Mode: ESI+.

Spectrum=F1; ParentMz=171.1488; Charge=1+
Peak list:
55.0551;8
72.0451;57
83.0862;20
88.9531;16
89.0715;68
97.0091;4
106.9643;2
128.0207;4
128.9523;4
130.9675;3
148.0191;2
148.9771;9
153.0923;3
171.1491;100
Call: Likely formula C9H18N2O ([M+H]+, ion C9H19N2O+). RT = 30 s.
Peak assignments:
- 55.0551 C4H7+
- 72.0451 C3H6NO+ loss of C6H13N
- 83.0862 C6H11+ loss of C3H8N2O
- 89.0715 C3H9N2O+ loss of C6H10
- 171.1491 C9H19N2O+ (precursor)
Structure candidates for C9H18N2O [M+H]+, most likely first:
- 49% 3-Cyclohexyl-1,1-dimethylurea, CN(C)C(=O)NC1CCCCC1
- 51% none of these

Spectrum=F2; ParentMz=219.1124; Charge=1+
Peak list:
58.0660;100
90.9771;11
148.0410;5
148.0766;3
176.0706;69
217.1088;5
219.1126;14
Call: Likely formula C12H14N2O2 ([M+H]+, ion C12H15N2O2+). RT = 53 s.
Peak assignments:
- 58.0660 C3H8N+
- 148.0410 C8H6NO2+ loss of C4H9N
- 176.0706 C10H10NO2+ loss of C2H5N

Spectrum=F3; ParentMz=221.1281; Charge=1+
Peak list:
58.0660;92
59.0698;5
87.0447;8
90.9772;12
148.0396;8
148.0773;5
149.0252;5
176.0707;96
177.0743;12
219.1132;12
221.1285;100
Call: Likely formula C12H16N2O2 ([M+H]+, ion C12H17N2O2+). Class: Indoles and derivatives. RT = 66 s.
Peak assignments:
- 58.0660 C3H8N+
- 87.0447 C4H7O2+
- 148.0396 C8H6NO2+ loss of C4H11N
- 148.0773 C9H10NO+ loss of C3H7NO
- 176.0707 C10H10NO2+ loss of C2H7N
- 221.1285 C12H17N2O2+ (precursor)
Structure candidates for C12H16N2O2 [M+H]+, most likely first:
- 12% 3-[2-(dimethylamino)ethyl]-1H-indole-5,7-diol, CN(C)CCc1c[nH]c2c(O)cc(O)cc12
- 6% 3-[2-(dimethylamino)ethyl]-1H-indole-4,7-diol, CN(C)CCc1c[nH]c2c(O)ccc(O)c12
- 82% none of these

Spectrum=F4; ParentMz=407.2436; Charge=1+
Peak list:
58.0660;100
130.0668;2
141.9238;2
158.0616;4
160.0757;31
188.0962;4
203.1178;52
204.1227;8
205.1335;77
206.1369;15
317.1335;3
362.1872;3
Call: No confident match or formula. RT = 72 s

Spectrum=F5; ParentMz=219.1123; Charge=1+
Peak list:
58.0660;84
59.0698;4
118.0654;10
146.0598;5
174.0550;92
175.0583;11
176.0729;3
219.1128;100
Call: Likely formula C12H14N2O2 ([M+H]+, ion C12H15N2O2+). RT = 77 s.
Peak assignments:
- 58.0660 C3H8N+
- 118.0654 C8H8N+
- 146.0598 C9H8NO+ loss of C3H7NO
- 174.0550 C10H8NO2+ loss of C2H7N

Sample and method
Organism listed for the study: Law enforcement seizures, Powder
Preparation in this study: Powders dissolved in methanol (1 mg/mL), diluted 1000-fold (about 1 mg/L). LC-HRMS in positive mode on Q Exactive (data-dependent acquisition) and Xevo G2-S QTOF (data-independent acquisition).
Material: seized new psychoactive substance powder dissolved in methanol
Extract: methanol
Data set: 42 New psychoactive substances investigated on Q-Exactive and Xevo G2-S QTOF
